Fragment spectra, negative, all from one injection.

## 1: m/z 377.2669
1) 295.264:100 C19H35O2-
2) 377.267:12 C21H38NaO4- precursor
3) 59.014:10 C2H3O2-
Composition C21H38NaO4-; not identified further. Another ion of the same compound would help confirm this. Confidence 0.95. RT 347 s. CE 30.

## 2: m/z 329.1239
1) 59.014:100 C2H3O2-
2) 143.071:50 C7H11O3-
3) 87.009:34 C3H3O3-
4) 73.030:24 C3H5O2-
5) 158.799:23
Composition C15H21O8-; not identified further. Confidence 0.91. RT 348 s. CE 30.

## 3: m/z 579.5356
1) 295.265:100 C19H35O2-
2) 283.265:64 C18H35O2-
3) 61.988:16
4) 296.270:11
Composition C37H71O4-; not identified further. Confidence 0.99. RT 350 s. CE 30.

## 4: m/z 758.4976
1) 293.213:100
2) 269.249:99 C17H33O2-
3) 309.206:81 C18H29O4-
4) 267.232:76 C17H31O2-
5) 291.198:67
6) 758.508:56
7) 209.118:36 C12H17O3-
8) 140.012:28 C2H7NO4P-
9) 421.168:21
10) 249.189:19
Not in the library, but it fragments like PE 36:3;O2 offset by -14.0157 = -CH2. 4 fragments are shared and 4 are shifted. Ion C40H73NO10P-, neutral C40H74NO10P. Treat the relationship as a lead only. RT 351 s. CE 30.

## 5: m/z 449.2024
1) 59.014:100 C2H3O2-
2) 87.009:92 C3H3O3-
3) 107.965:62
4) 113.062:59
Composition C20H33O11-; not identified further. Another ion of the same compound would help confirm this. Confidence 0.93. RT 352 s. CE 30.

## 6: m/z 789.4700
1) 277.217:100 C18H29O2-
2) 301.218:88 C20H29O2-
3) 789.470:29 C44H70O10P- precursor
4) 152.997:24
5) 257.229:21
6) 453.705:19
7) 85.073:17
8) 564.079:16
Head-group and chain ions give phosphatidylglycerol (or its isomer BMP): PG 18:3_20:5, C44H71O10P, [M-H]-. RT 357 s. CE 30.

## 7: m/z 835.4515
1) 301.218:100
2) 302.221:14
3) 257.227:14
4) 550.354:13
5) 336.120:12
Unknown. RT 361 s. CE 30.

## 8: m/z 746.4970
1) 293.212:100 C18H29O3-
2) 255.232:70 C16H31O2-
3) 223.134:16 C13H19O3-
4) 269.249:11 C17H33O2-
5) 140.012:11 C2H7NO4P-
6) 293.248:11 C19H33O2-
7) 279.199:9
8) 78.960:9 O3P-
9) 264.118:8
Lipid PE 34:2;O2 (C39H74NO10P, [M-H]-); chains and positions are not fixed. Confidence 0.98. RT 371 s. CE 30.

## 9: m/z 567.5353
1) 283.264:100 C18H35O2-
2) 284.268:4
Composition C36H71O4-; not identified further. Confidence 1.00. RT 373 s. CE 30.

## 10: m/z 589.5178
1) 283.264:100 C18H35O2-
2) 589.519:33 C36H70NaO4- precursor
3) 284.267:5
4) 283.224:3
Composition C36H70NaO4-; not identified further. Another ion of the same compound would help confirm this. Confidence 0.96. RT 374 s. CE 30.

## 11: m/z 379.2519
1) 283.264:100 C18H35O2-
2) 113.061:10 C6H9O2-
3) 283.301:8 C19H39O-
4) 59.014:6 C2H3O2-
5) 61.988:5
6) 57.035:5 C3H5O-
7) 329.151:4
Level 4: C19H40O5S | [M-H]-. RT 376 s. CE 30.

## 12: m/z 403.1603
1) 59.014:100 C2H3O2-
2) 113.061:15 C6H9O2-
3) 99.045:14 C5H7O2-
4) 60.017:12
5) 87.008:9 C3H3O3-
6) 84.935:8
7) 129.830:8
Composition C18H27O10-; not identified further. Confidence 0.96. RT 378 s. CE 30.

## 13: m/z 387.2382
1) 59.014:100 C2H3O2-
2) 87.009:39 C3H3O3-
3) 99.045:29 C5H7O2-
4) 321.292:22
5) 143.072:21 C7H11O3-
6) 178.101:19 C11H14O2-•
Composition C20H35O7-; not identified further. Another ion of the same compound would help confirm this. Confidence 0.96. RT 378 s. CE 30.

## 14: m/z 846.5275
1) 263.201:100 C17H27O2-
2) 301.217:81 C20H29O2-
3) 277.217:41 C18H29O2-
4) 772.493:29 C44H71NO8P-
5) 287.202:28 C19H27O2-
6) 257.229:17
7) 289.220:9
8) 224.069:9 C7H15NO5P-
9) 488.279:8 C24H43NO7P-
10) 264.207:7
11) 275.201:7 C18H27O2-
12) 168.043:7 C4H11NO4P-
13) 502.296:6
14) 306.845:5
15) 250.806:5
16) 162.921:4
17) 196.864:4
Level 3: PC 37:8 | C45H74NO8P | [M+CH3COO]-. RT 379 s. CE 30.

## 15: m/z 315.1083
1) 59.014:100 C2H3O2-
2) 87.009:28 C3H3O3-
3) 165.957:13
4) 74.049:12
5) 102.865:12
Composition C14H19O8-; not identified further. Confidence 0.94. RT 380 s. CE 30.

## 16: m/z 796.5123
1) 275.201:100 C18H27O2-
2) 239.201:53 C15H27O2-
3) 722.479:27 C40H69NO8P-
4) 301.218:24 C20H29O2-
5) 213.187:15 C13H25O2-
6) 281.250:13
7) 716.011:8
8) 294.984:7
9) 428.291:7
10) 149.174:7
11) 433.308:6 C23H46O5P-
12) 464.282:6
13) 374.410:6
14) 108.047:6
Level 3: PC 15:1_18:4 | C41H72NO8P | [M+CH3COO]-. RT 389 s. CE 30.

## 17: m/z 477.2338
1) 59.014:100 C2H3O2-
2) 99.045:42 C5H7O2-
3) 113.061:34 C6H9O2-
4) 97.066:34 C6H9O-
5) 236.820:24
6) 269.021:22
7) 73.030:20 C3H5O2-
8) 366.933:20
9) 101.975:20
Composition C22H37O11-; not identified further. Confidence 0.96. RT 392 s. CE 30.

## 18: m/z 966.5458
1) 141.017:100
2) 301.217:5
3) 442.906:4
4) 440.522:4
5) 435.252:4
Unassigned. RT 396 s. CE 30.

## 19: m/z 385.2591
1) 59.014:100 C2H3O2-
2) 113.061:44 C6H9O2-
3) 242.893:40
Composition C21H37O6-; not identified further. Confidence 0.90. RT 398 s. CE 30.

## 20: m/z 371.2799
1) 59.014:100 C2H3O2-
2) 247.768:25
3) 87.009:22 C3H3O3-
Composition C21H39O5-; not identified further. Confidence 0.91. RT 399 s. CE 30.

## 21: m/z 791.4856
1) 301.217:100 C20H29O2-
2) 279.233:64 C18H31O2-
3) 791.489:33 C44H72O10P- precursor
4) 257.228:19 C19H29-
5) 152.996:16 C3H6O5P-
6) 474.387:12 C34H50O-•
7) 551.184:10
8) 302.220:10
9) 461.866:9
PG 18:2_20:5, C44H73O10P, [M-H]-; phosphatidylglycerol (or its isomer BMP) by its class-specific fragments. Double-bond positions are not determined. RT 401 s. CE 30.

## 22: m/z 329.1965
1) 59.014:100 C2H3O2-
2) 87.008:30 C3H3O3-
3) 70.956:19
4) 84.878:16
5) 194.182:16
Composition C17H29O6-; not identified further. Confidence 0.98. RT 402 s. CE 30.

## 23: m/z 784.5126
1) 275.202:100 C18H27O2-
2) 227.202:55 C14H27O2-
3) 710.478:36 C39H69NO8P-
4) 277.216:26 C18H29O2-
5) 263.201:16 C17H27O2-
6) 276.205:15
7) 231.212:15 C17H27-
8) 437.929:15
9) 177.115:14 C11H15NO-•
10) 117.144:13
11) 171.139:13 C10H19O2-
12) 547.085:12
13) 570.058:11
Level 3: PC 14:0_18:4 | C40H72NO8P | [M+CH3COO]-. RT 406 s. CE 30.

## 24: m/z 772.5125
1) 251.201:100 C16H27O2-
2) 279.233:37 C18H31O2-
3) 698.474:36
4) 241.218:32
5) 249.186:31 C16H25O2-
6) 239.201:29 C15H27O2-
7) 277.217:25 C18H29O2-
8) 311.223:19 C18H31O4-
9) 359.662:14
10) 211.171:14 C13H23O2-
11) 223.119:12 C9H19O6-
12) 423.180:12 C18H32O9P-
13) 128.930:11
Lipid: PC 31:3 (C39H72NO8P, [M+CH3COO]-). Only the total of carbons and double bonds is known. RT 412 s. CE 30.

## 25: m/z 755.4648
1) 303.233:100 C20H31O2-
2) 301.218:63 C20H29O2-
3) 257.227:18 C19H29-
4) 110.986:16 CH4O4P-
5) 293.214:11
6) 304.236:8
7) 167.012:7 C4H8O5P-
8) 259.244:7
9) 301.257:5
10) 469.234:5
11) 294.215:5
12) 302.219:5
13) 281.249:5 C18H33O2-
14) 194.812:4
15) 471.252:4 C24H40O7P-
16) 205.196:4
Ion C44H68O8P-, likely [M-H]- of C44H69O8P; structure open. Confidence 0.99. RT 413 s. CE 30.
Structure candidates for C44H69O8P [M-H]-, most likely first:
  CCC=CCC=CCC=CCC=CCC=CCCCC(=O)OC(COC(=O)CCCC=CCC=CCC=CCC=CCCCCC)COP(=O)(O)OC (in silico) 15%
  not listed 85%

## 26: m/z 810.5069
1) 301.217:100 C20H29O2-
2) 253.216:43
3) 275.201:33 C18H27O2-
4) 277.216:26
5) 257.227:26 C19H29-
6) 251.202:23 C16H27O2-
7) 249.187:23 C16H25O2-
8) 736.494:21
9) 279.231:17
10) 168.043:14 C4H11NO4P-
11) 526.293:7 C27H45NO7P-
12) 302.222:6
13) 224.071:5 C14H10NO2-
14) 203.181:4 C15H23-
15) 301.173:4
16) 223.173:4
17) 737.491:3
18) 808.816:3
Ion C47H73NO8P-, likely [M-H]- of C47H74NO8P; structure open. Confidence 0.97. RT 414 s. CE 30.
Structure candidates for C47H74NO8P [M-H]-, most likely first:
  CCC=CCC=CCC=CCC=CCC=CCCCC(=O)OCC(COP(=O)(O)OCCN(C)C)OC(=O)CCCC=CCC=CCC=CCC=CCC=CCC 30%
  CCC=CCC=CCC=CCC=CCC=CCC=CCCC(=O)OC(COC(=O)CCCCC=CCC=CCC=CCC=CCC)COP(=O)(O)OCCN(C)C 5%
  CCC=CCC=CCC=CCC=CCC=CCC=CCCC(=O)OCC(COP(=O)(O)OCCN(C)C)OC(=O)CCCCC=CCC=CCC=CCC=CCC 4%
  not listed 61%

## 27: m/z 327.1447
1) 59.014:100 C2H3O2-
2) 309.244:43
3) 87.009:34 C3H3O3-
4) 83.931:29
Composition C16H23O7-; not identified further. Confidence 0.91. RT 419 s. CE 30.

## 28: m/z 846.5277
1) 277.217:100 C18H29O2-
2) 301.217:79 C20H29O2-
3) 786.505:21
4) 257.227:16 C19H29-
5) 502.294:14 C25H45NO7P-
6) 277.252:12
7) 588.728:9
8) 737.908:9
9) 302.686:8
10) 155.937:8
phosphatidylcholine; PC 18:3_20:5; C46H76NO8P; [M+HCOO]-. RT 422 s. CE 30.

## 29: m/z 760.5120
1) 253.217:100 C16H29O2-
2) 293.213:97 C18H29O3-
3) 279.232:60 C18H31O2-
4) 269.249:49 C17H33O2-
5) 225.187:47 C14H25O2-
6) 686.475:25 C37H69NO8P-
7) 199.171:22 C12H23O2-
8) 311.225:20 C21H29NO-•
9) 643.927:12
10) 321.756:12
11) 124.846:12
12) 139.900:10
PC 30:2, C38H72NO8P, [M+CH3COO]-; phosphatidylcholine by its class-specific fragments. RT 425 s. CE 30.

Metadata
Instrument: Thermo Orbitrap ID-X Tribrid
This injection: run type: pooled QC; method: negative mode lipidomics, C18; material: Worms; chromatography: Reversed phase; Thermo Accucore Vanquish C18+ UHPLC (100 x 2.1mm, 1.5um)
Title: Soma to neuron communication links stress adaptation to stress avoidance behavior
